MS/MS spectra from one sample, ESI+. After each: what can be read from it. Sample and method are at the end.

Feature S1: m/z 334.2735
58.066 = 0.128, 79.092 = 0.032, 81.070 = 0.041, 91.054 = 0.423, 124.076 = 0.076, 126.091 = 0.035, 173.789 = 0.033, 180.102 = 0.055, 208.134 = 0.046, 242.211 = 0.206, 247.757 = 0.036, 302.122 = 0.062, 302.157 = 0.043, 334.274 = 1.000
C21H36NO2+; most likely C21H36NO2 as [M]+. No structure assigned. (p = 0.93). It comes off at 266 s.
Candidates for C21H36NO2 [M]+, with the chance of each: C[N+](C)(CCCCCCCCCCCC(=O)O)Cc1ccccc1 (in silico): 0.20; other: 0.80
Fragment ions: 334.274: C21H36NO2+ precursor; 242.211: C14H28NO2+; 208.134: C12H18NO2+; 180.102: C10H14NO2+; 126.091: C7H12NO+; 124.076: C7H10NO+; 91.054: C7H7+; 81.070: C6H9+; 58.066: C3H8N+

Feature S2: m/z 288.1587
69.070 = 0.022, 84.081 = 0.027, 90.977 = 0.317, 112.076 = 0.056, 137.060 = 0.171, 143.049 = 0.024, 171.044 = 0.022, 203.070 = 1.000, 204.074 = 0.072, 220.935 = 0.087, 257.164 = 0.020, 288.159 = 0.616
Ion formula C17H22NO3+; adduct and structure open. Likely class: Phenols. (p = 1.00). It comes off at 274 s.
Fragment ions: 288.159: C17H22NO3+ precursor; 203.070: C12H11O3+; 137.060: C8H9O2+; 112.076: C6H10NO+

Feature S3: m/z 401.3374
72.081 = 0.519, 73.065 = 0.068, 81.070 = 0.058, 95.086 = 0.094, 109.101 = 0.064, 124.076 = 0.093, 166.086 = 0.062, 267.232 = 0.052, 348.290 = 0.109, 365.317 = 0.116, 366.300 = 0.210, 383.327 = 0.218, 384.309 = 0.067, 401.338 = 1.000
C22H45N2O4+; most likely C22H44N2O4 as [M+H]+. No structure assigned. (p = 0.96). It comes off at 252 s.
Fragment ions: 401.338: C22H45N2O4+ precursor; 384.309: C22H42NO4+; 383.327: C22H43N2O3+; 366.300: C22H40NO3+; 365.317: C22H41N2O2+; 348.290: C22H38NO2+; 267.232: C17H31O2+; 166.086: C9H12NO2+; 124.076: C7H10NO+; 109.101: C8H13+; 95.086: C7H11+; 81.070: C6H9+; 73.065: C4H9O+; 72.081: C4H10N+

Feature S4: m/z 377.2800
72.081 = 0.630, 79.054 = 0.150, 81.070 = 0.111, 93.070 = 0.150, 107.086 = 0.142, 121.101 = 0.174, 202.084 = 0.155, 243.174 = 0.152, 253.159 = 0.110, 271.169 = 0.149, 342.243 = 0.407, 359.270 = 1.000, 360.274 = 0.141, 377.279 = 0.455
C22H37N2O3+; most likely C22H36N2O3 as [M+H]+. No structure assigned. (p = 0.94). It comes off at 256 s.
Fragment ions: 377.279: C22H37N2O3+ precursor; 359.270: C22H35N2O2+; 342.243: C22H32NO2+; 243.174: C17H23O+; 121.101: C9H13+; 107.086: C8H11+; 93.070: C7H9+; 81.070: C6H9+; 79.054: C6H7+; 72.081: C4H10N+

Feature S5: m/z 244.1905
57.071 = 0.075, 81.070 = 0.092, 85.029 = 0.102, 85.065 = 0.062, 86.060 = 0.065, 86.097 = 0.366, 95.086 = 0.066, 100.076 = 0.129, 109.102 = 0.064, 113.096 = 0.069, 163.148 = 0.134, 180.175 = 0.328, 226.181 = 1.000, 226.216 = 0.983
C13H26NO3+; most likely C13H25NO3 as [M+H]+. No structure assigned. (p = 0.94). It comes off at 261 s.
Candidates for C13H25NO3 [M+H]+, with the chance of each: 13-amino-13-oxotridecanoic acid, NC(=O)CCCCCCCCCCCC(=O)O (in silico): 0.09; N-Undecanoylglycine, CCCCCCCCCCC(=O)NCC(=O)O: 0.05; other: 0.86
Fragment ions: 226.181: C13H24NO2+; 180.175: C12H22N+; 163.148: C12H19+; 113.096: C7H13O+; 109.102: C8H13+; 100.076: C5H10NO+; 95.086: C7H11+; 86.097: C5H12N+; 86.060: C4H8NO+; 85.065: C5H9O+; 85.029: C4H5O2+; 81.070: C6H9+; 57.071: C4H9+

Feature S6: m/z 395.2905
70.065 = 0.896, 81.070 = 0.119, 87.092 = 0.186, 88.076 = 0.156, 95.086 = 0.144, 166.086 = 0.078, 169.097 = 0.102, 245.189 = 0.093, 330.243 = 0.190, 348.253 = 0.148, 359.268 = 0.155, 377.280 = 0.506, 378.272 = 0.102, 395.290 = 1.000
Ion formula C22H39N2O4+; adduct and structure open. (p = 0.99). It comes off at 261 s.
Fragment ions: 395.290: C22H39N2O4+ precursor; 377.280: C22H37N2O3+; 359.268: C22H35N2O2+; 348.253: C21H34NO3+; 330.243: C21H32NO2+; 245.189: C17H25O+; 169.097: C8H13N2O2+; 166.086: C9H12NO2+; 95.086: C7H11+; 88.076: C4H10NO+; 87.092: C4H11N2+; 81.070: C6H9+; 70.065: C4H8N+

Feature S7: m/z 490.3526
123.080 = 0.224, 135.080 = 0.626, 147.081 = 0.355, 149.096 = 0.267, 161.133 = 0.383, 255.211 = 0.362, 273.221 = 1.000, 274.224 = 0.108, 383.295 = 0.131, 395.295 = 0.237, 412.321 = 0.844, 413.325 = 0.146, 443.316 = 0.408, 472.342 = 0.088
Ion formula C29H48NO5+; adduct and structure open. (p = 0.97). It comes off at 255 s.
Fragment ions: 472.342: C29H46NO4+; 443.316: C28H43O4+; 412.321: C27H42NO2+; 395.295: C27H39O2+; 383.295: C26H39O2+; 273.221: C19H29O+; 255.211: C19H27+; 161.133: C12H17+; 149.096: C10H13O+; 147.081: C10H11O+; 135.080: C9H11O+; 123.080: C8H11O+

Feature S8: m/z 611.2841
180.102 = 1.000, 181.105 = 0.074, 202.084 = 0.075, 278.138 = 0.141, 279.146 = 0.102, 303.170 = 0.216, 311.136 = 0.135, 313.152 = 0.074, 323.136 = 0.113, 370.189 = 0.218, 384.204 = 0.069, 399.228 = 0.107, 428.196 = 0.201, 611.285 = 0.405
C33H40N4NaO6+; most likely C33H40N4O6 as [M+Na]+. No structure assigned. (p = 0.91). It comes off at 260 s.
Candidates for C33H40N4O6 [M+Na]+, with the chance of each: CC=C1C(=Cc2[nH]c(C=C3N=C(CC4NC(=O)C(CC)=C4C)C(C)=C3CCC(=O)O)c(CCC(=O)O)c2C)NC(=O)C1C (in silico): 0.10; other: 0.90
Fragment ions: 611.285: C33H40N4NaO6+ precursor; 384.204: C23H27N3NaO+; 370.189: C22H25N3NaO+; 303.170: C17H23N2O3+; 278.138: C15H20NO4+; 202.084: C10H13NNaO2+; 180.102: C10H14NO2+

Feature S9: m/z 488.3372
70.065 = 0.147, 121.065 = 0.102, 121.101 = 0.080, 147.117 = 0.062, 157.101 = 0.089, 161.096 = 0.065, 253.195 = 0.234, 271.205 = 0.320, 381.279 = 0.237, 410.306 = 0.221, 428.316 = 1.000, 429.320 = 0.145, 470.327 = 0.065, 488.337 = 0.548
Ion formula C29H46NO5+; adduct and structure open. (p = 1.00). It comes off at 259 s.
Fragment ions: 488.337: C29H46NO5+ precursor; 470.327: C29H44NO4+; 428.316: C27H42NO3+; 410.306: C27H40NO2+; 381.279: C26H37O2+; 271.205: C19H27O+; 253.195: C19H25+; 161.096: C11H13O+; 157.101: C12H13+; 147.117: C11H15+; 121.101: C9H13+; 121.065: C8H9O+; 70.065: C4H8N+

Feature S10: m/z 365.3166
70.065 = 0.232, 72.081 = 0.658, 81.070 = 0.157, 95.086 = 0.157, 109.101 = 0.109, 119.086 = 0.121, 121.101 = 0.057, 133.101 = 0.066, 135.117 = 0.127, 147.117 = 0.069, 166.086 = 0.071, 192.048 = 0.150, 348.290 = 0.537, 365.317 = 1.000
Ion formula C22H41N2O2+; adduct and structure open. (p = 0.99). It comes off at 276 s.
Fragment ions: 365.317: C22H41N2O2+ precursor; 348.290: C22H38NO2+; 166.086: C9H12NO2+; 147.117: C11H15+; 135.117: C10H15+; 133.101: C10H13+; 121.101: C9H13+; 119.086: C9H11+; 109.101: C8H13+; 95.086: C7H11+; 81.070: C6H9+; 72.081: C4H10N+; 70.065: C4H8N+

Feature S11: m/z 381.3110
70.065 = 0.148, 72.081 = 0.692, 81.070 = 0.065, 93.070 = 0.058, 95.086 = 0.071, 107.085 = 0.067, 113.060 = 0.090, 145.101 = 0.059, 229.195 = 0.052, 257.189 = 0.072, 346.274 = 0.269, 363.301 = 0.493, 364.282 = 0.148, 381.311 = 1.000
C22H41N2O3+; most likely C22H40N2O3 as [M+H]+. No structure assigned. (p = 0.86). It comes off at 284 s.
Candidates for C22H40N2O3 [M+H]+, with the chance of each: CCCCCC(O)C=CC1CCC(=O)C1CCCCC(=O)NCCCCN (in silico): 0.10; other: 0.90
Fragment ions: 381.311: C22H41N2O3+ precursor; 363.301: C22H39N2O2+; 346.274: C22H36NO2+; 145.101: C11H13+; 113.060: C6H9O2+; 107.085: C8H11+; 95.086: C7H11+; 93.070: C7H9+; 81.070: C6H9+; 72.081: C4H10N+; 70.065: C4H8N+

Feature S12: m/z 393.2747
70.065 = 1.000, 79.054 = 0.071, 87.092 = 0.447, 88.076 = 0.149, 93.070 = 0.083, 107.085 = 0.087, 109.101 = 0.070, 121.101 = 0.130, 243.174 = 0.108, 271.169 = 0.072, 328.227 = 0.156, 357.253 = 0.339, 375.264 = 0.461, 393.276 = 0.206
C22H37N2O4+; most likely C22H36N2O4 as [M+H]+. No structure assigned. (p = 0.85). It comes off at 250 s.
Fragment ions: 393.276: C22H37N2O4+ precursor; 375.264: C22H35N2O3+; 357.253: C22H33N2O2+; 328.227: C21H30NO2+; 243.174: C17H23O+; 121.101: C9H13+; 109.101: C8H13+; 107.085: C8H11+; 93.070: C7H9+; 88.076: C4H10NO+; 87.092: C4H11N2+; 79.054: C6H7+; 70.065: C4H8N+

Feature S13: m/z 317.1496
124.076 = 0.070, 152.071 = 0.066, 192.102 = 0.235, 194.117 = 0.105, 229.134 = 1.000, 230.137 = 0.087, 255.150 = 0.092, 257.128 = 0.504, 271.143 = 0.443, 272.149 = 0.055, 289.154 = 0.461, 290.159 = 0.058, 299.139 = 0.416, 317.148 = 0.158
C17H21N2O4+; most likely C17H20N2O4 as [M+H]+. No structure assigned. (p = 0.84). It comes off at 255 s.
Candidates for C17H20N2O4 [M+H]+, with the chance of each: CCC1=C(C)C(=O)NC1=Cc1[nH]c(C=O)c(CCC(=O)O)c1C (in silico): 0.11; CCC1=C(C)C(=Cc2[nH]c(C=O)c(CCC(=O)O)c2C)NC1=O (in silico): 0.05; other: 0.84
Fragment ions: 317.148: C17H21N2O4+ precursor; 299.139: C17H19N2O3+; 289.154: C16H21N2O3+; 271.143: C16H19N2O2+; 257.128: C15H17N2O2+; 255.150: C16H19N2O+; 229.134: C14H17N2O+; 194.117: C11H16NO2+; 192.102: C11H14NO2+; 152.071: C8H10NO2+; 124.076: C7H10NO+

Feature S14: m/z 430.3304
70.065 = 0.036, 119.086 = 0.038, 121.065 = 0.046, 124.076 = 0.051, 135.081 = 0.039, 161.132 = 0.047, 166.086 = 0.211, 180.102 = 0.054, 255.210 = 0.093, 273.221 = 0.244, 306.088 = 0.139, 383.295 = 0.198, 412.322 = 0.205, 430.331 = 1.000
Ion formula C27H44NO3+; adduct and structure open. (p = 0.98). It comes off at 267 s.
Fragment ions: 430.331: C27H44NO3+ precursor; 412.322: C27H42NO2+; 383.295: C26H39O2+; 273.221: C19H29O+; 255.210: C19H27+; 180.102: C10H14NO2+; 166.086: C9H12NO2+; 161.132: C12H17+; 135.081: C9H11O+; 124.076: C7H10NO+; 121.065: C8H9O+; 119.086: C9H11+; 70.065: C4H8N+

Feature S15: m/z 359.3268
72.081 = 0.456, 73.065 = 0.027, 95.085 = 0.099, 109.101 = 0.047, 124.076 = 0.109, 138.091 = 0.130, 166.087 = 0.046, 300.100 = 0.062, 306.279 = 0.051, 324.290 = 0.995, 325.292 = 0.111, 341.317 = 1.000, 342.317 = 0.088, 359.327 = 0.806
C20H43N2O3+; most likely C20H42N2O3 as [M+H]+. No structure assigned. (p = 0.98). It comes off at 278 s.
Candidates for C20H42N2O3 [M+H]+, with the chance of each: NCCCCNC(=O)CCCCCCCCC(O)CCCCCCO (in silico): 0.09; NCCCCNC(=O)CCCCCCCC(O)CCCCCCCO (in silico): 0.07; other: 0.84
Fragment ions: 359.327: C20H43N2O3+ precursor; 341.317: C20H41N2O2+; 324.290: C20H38NO2+; 306.279: C20H36NO+; 138.091: C8H12NO+; 124.076: C7H10NO+; 109.101: C8H13+; 95.085: C7H11+; 72.081: C4H10N+

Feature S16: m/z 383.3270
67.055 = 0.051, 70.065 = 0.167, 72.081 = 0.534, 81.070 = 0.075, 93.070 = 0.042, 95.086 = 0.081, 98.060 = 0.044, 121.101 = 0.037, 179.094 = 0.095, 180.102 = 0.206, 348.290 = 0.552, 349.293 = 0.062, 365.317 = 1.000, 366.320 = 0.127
C22H43N2O3+; most likely C22H42N2O3 as [M+H]+. No structure assigned. (p = 0.96). It comes off at 276 s.
Fragment ions: 365.317: C22H41N2O2+; 348.290: C22H38NO2+; 180.102: C10H14NO2+; 98.060: C5H8NO+; 95.086: C7H11+; 93.070: C7H9+; 81.070: C6H9+; 72.081: C4H10N+; 70.065: C4H8N+; 67.055: C5H7+

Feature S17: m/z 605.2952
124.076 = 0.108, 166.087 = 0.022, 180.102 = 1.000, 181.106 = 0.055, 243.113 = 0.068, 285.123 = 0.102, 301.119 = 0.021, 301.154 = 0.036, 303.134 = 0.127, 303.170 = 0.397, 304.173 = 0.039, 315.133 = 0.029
Ion formula C33H41N4O7+; adduct and structure open. (p = 0.90). It comes off at 255 s.
Fragment ions: 303.170: C17H23N2O3+; 303.134: C16H19N2O4+; 285.123: C16H17N2O3+; 243.113: C14H15N2O2+; 180.102: C10H14NO2+; 124.076: C7H10NO+

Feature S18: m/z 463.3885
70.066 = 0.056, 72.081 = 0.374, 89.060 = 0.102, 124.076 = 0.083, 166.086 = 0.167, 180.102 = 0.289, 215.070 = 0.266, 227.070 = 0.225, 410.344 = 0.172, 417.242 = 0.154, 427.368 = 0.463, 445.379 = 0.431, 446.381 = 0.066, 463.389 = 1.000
C28H51N2O3+; most likely C28H50N2O3 as [M+H]+. No structure assigned. (p = 0.71). It comes off at 273 s.
Fragment ions: 463.389: C28H51N2O3+ precursor; 445.379: C28H49N2O2+; 427.368: C28H47N2O+; 180.102: C10H14NO2+; 166.086: C9H12NO2+; 124.076: C7H10NO+; 72.081: C4H10N+; 70.066: C4H8N+

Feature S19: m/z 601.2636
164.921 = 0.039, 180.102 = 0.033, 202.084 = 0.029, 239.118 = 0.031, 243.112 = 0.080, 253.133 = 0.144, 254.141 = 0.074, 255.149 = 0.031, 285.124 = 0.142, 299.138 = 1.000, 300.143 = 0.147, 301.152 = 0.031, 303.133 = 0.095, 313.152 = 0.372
Ion formula C33H37N4O7+; adduct and structure open. Likely class: Tetrapyrroles and derivatives. (p = 0.95). It comes off at 264 s.
Fragment ions: 303.133: C16H19N2O4+; 299.138: C17H19N2O3+; 285.124: C16H17N2O3+; 253.133: C16H17N2O+; 243.112: C14H15N2O2+

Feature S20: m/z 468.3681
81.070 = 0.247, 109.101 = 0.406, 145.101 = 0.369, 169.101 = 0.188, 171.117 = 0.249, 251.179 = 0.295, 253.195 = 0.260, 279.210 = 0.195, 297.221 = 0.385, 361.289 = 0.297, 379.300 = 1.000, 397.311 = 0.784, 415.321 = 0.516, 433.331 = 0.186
C27H50NO5+; most likely C27H46O5 as [M+NH4]+. No structure assigned. (p = 0.95). It comes off at 284 s.
Fragment ions: 433.331: C27H45O4+; 415.321: C27H43O3+; 397.311: C27H41O2+; 379.300: C27H39O+; 253.195: C19H25+; 251.179: C19H23+; 171.117: C13H15+; 169.101: C13H13+; 145.101: C11H13+; 109.101: C8H13+; 81.070: C6H9+

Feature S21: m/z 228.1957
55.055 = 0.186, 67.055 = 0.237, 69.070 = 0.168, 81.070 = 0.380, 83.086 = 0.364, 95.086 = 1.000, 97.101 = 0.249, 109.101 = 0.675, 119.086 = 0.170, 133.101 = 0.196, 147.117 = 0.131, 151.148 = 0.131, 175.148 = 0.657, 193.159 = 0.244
Ion formula C13H26NO2+; adduct and structure open. Likely class: Fatty Acyls. (p = 1.00). It comes off at 281 s.
Fragment ions: 193.159: C13H21O+; 175.148: C13H19+; 151.148: C11H19+; 147.117: C11H15+; 133.101: C10H13+; 119.086: C9H11+; 109.101: C8H13+; 97.101: C7H13+; 95.086: C7H11+; 83.086: C6H11+; 81.070: C6H9+; 69.070: C5H9+; 67.055: C5H7+; 55.055: C4H7+

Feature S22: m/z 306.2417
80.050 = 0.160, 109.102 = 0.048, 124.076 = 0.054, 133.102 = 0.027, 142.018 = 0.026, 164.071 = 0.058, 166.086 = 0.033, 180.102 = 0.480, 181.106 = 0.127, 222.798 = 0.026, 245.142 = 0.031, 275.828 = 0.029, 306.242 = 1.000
Ion formula C19H32NO2+; adduct and structure open. (p = 0.99). It comes off at 265 s.
Fragment ions: 306.242: C19H32NO2+ precursor; 180.102: C10H14NO2+; 166.086: C9H12NO2+; 164.071: C9H10NO2+; 133.102: C10H13+; 124.076: C7H10NO+; 109.102: C8H13+; 80.050: C5H6N+

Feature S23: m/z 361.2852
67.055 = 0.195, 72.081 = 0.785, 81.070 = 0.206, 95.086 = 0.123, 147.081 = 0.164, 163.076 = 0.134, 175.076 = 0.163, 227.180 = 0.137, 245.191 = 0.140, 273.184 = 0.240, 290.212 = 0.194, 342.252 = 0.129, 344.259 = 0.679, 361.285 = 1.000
Ion formula C22H37N2O2+; adduct and structure open. (p = 0.92). It comes off at 274 s.
Fragment ions: 361.285: C22H37N2O2+ precursor; 344.259: C22H34NO2+; 290.212: C18H28NO2+; 273.184: C18H25O2+; 245.191: C17H25O+; 227.180: C17H23+; 175.076: C11H11O2+; 163.076: C10H11O2+; 147.081: C10H11O+; 95.086: C7H11+; 81.070: C6H9+; 72.081: C4H10N+; 67.055: C5H7+

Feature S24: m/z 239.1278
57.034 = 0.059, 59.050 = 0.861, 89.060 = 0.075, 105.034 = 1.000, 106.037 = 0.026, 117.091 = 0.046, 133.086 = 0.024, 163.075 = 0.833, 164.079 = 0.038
C13H19O4+; most likely C13H18O4 as [M+H]+. No structure assigned. (p = 0.98). It comes off at 256 s.
Candidates for C13H18O4 [M+H]+, with the chance of each: 2-[2-(2-methoxyethoxy)ethoxy]-1-phenylethanone, COCCOCCOCC(=O)c1ccccc1: 0.14; 1-(2-hydroxypropoxy)propan-2-yl benzoate, CC(O)COCC(C)OC(=O)c1ccccc1: 0.09; other: 0.77
Fragment ions: 163.075: C10H11O2+; 117.091: C6H13O2+; 105.034: C7H5O+; 89.060: C4H9O2+; 59.050: C3H7O+; 57.034: C3H5O+

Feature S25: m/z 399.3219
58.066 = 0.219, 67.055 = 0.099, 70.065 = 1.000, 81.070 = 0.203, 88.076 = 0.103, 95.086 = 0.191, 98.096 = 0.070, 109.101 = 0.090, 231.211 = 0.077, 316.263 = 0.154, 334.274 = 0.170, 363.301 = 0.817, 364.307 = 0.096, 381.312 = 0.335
Ion formula C22H43N2O4+; adduct and structure open. (p = 0.99). It comes off at 271 s.
Fragment ions: 381.312: C22H41N2O3+; 363.301: C22H39N2O2+; 334.274: C21H36NO2+; 316.263: C21H34NO+; 109.101: C8H13+; 98.096: C6H12N+; 95.086: C7H11+; 88.076: C4H10NO+; 81.070: C6H9+; 70.065: C4H8N+; 67.055: C5H7+; 58.066: C3H8N+

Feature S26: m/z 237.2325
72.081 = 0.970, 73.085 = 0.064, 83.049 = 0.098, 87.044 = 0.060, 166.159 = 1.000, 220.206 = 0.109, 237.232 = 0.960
C15H29N2+; most likely C15H28N2 as [M+H]+. No structure assigned. (p = 0.78). It comes off at 266 s.
Fragment ions: 237.232: C15H29N2+ precursor; 220.206: C15H26N+; 166.159: C11H20N+; 72.081: C4H10N+

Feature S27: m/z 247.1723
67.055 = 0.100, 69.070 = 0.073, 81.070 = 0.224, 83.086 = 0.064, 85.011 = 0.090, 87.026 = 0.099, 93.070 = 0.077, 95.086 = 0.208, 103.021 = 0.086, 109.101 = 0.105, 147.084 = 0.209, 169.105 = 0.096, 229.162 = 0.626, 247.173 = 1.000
Formula only (level 4): ion C13H27O2S+; adduct uncertain. It comes off at 272 s.
Fragment ions: 247.173: C13H27O2S+ precursor; 229.162: C13H25OS+; 169.105: C10H17S+; 147.084: C7H15OS+; 109.101: C8H13+; 103.021: C4H7OS+; 95.086: C7H11+; 93.070: C7H9+; 87.026: C4H7S+; 85.011: C4H5S+; 83.086: C6H11+; 81.070: C6H9+; 69.070: C5H9+; 67.055: C5H7+

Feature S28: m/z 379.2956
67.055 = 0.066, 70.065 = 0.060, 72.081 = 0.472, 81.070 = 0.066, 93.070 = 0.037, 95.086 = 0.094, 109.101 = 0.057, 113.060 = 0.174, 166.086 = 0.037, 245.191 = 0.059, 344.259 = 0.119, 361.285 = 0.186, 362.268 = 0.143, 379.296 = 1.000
Ion formula C22H39N2O3+; adduct and structure open. (p = 0.98). It comes off at 268 s.
Fragment ions: 379.296: C22H39N2O3+ precursor; 362.268: C22H36NO3+; 361.285: C22H37N2O2+; 344.259: C22H34NO2+; 245.191: C17H25O+; 166.086: C9H12NO2+; 113.060: C6H9O2+; 109.101: C8H13+; 95.086: C7H11+; 93.070: C7H9+; 81.070: C6H9+; 72.081: C4H10N+; 70.065: C4H8N+; 67.055: C5H7+

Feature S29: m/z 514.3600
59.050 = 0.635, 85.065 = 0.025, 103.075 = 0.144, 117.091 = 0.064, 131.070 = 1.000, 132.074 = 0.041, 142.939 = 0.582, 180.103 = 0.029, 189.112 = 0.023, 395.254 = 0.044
C24H52NO10+; most likely C24H48O10 as [M+NH4]+. No structure assigned. (p = 0.94). It comes off at 275 s.
Candidates for C24H48O10 [M+NH4]+, with the chance of each: CC(O)COC(C)COC(C)COC(C)COC(C)COC(C)COC(C)COC(C)C(=O)O (in silico): 0.16; CC(O)COC(C)COC(C)COC(C)C(=O)OC(C)COC(C)COC(C)COC(C)CO: 0.08; CC(O)COC(C)COC(C)COC(C)COC(C)COC(C)COC(C)COCCC(=O)O: 0.04; other: 0.72
Fragment ions: 131.070: C6H11O3+; 117.091: C6H13O2+; 103.075: C5H11O2+; 59.050: C3H7O+

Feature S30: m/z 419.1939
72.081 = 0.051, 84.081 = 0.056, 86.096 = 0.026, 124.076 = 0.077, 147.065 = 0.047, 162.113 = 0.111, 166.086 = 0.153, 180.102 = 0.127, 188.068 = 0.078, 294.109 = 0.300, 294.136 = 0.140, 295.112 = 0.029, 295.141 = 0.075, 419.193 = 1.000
Ion formula C23H28N2NaO4+; adduct and structure open. This ion alone may not settle the call. (p = 0.93). It comes off at 251 s.
Fragment ions: 419.193: C23H28N2NaO4+ precursor; 295.141: C16H20N2NaO2+; 294.136: C18H18N2O2+•; 294.109: C16H17NNaO3+; 188.068: C9H11NNaO2+; 180.102: C10H14NO2+; 166.086: C9H12NO2+; 162.113: C7H16NO3+; 147.065: C6H11O4+; 124.076: C7H10NO+; 86.096: C5H12N+; 84.081: C5H10N+; 72.081: C4H10N+

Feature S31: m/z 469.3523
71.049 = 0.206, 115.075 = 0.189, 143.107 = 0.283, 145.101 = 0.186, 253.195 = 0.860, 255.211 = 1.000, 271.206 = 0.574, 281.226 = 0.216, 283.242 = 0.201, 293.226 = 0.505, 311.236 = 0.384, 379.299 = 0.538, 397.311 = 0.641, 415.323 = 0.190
C27H49O6+; most likely C27H48O6 as [M+H]+. No structure assigned. (p = 0.91). It comes off at 260 s.
Fragment ions: 415.323: C27H43O3+; 397.311: C27H41O2+; 379.299: C27H39O+; 255.211: C19H27+; 253.195: C19H25+; 145.101: C11H13+; 143.107: C8H15O2+; 115.075: C6H11O2+; 71.049: C4H7O+

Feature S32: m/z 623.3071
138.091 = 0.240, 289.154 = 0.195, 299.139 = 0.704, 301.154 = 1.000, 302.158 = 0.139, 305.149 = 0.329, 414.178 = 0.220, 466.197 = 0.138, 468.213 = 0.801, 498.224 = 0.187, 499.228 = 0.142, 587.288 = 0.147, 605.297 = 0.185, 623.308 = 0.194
C33H43N4O8+; most likely C33H42N4O8 as [M+H]+. No structure assigned. (p = 0.95). It comes off at 265 s.
Fragment ions: 623.308: C33H43N4O8+ precursor; 605.297: C33H41N4O7+; 587.288: C33H39N4O6+; 498.224: C26H32N3O7+; 468.213: C25H30N3O6+; 466.197: C25H28N3O6+; 414.178: C22H26N2O6+•; 305.149: C16H21N2O4+; 301.154: C17H21N2O3+; 299.139: C17H19N2O3+; 289.154: C16H21N2O3+; 138.091: C8H12NO+

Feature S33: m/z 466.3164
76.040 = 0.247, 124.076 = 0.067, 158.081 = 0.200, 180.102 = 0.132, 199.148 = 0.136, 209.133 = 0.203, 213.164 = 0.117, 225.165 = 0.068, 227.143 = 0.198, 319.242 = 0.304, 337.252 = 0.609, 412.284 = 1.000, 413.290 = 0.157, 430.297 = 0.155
C26H43NO6, [M+H]+: glycocholic acid or an isomer (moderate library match). CC(CCC(=O)NCC(=O)O)C1CCC2C3C(O)CC4CC(O)CCC4(C)C3CC(O)C12C. It comes off at 270 s.
Fragment ions: 430.297: C26H40NO4+; 412.284: C26H38NO3+; 337.252: C24H33O+; 319.242: C24H31+; 227.143: C16H19O+; 225.165: C17H21+; 213.164: C16H21+; 209.133: C16H17+; 199.148: C15H19+; 158.081: C7H12NO3+; 76.040: C2H6NO2+

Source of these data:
Sample origin: Homo sapiens
Mass spectrometer: Q Exactive
Preparation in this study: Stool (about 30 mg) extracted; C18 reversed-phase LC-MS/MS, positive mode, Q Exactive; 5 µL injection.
Study design: Human stool samples from people with inflammatory bowel disease were analysed by untargeted LC-MS/MS in positive mode. The set includes solvent blanks, washes, standard mixes and a QC.
Material: feces
Method: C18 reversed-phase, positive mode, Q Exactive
Clinical group: inflammatory bowel disease
Dataset: SEED - Hyperbaric
Accession: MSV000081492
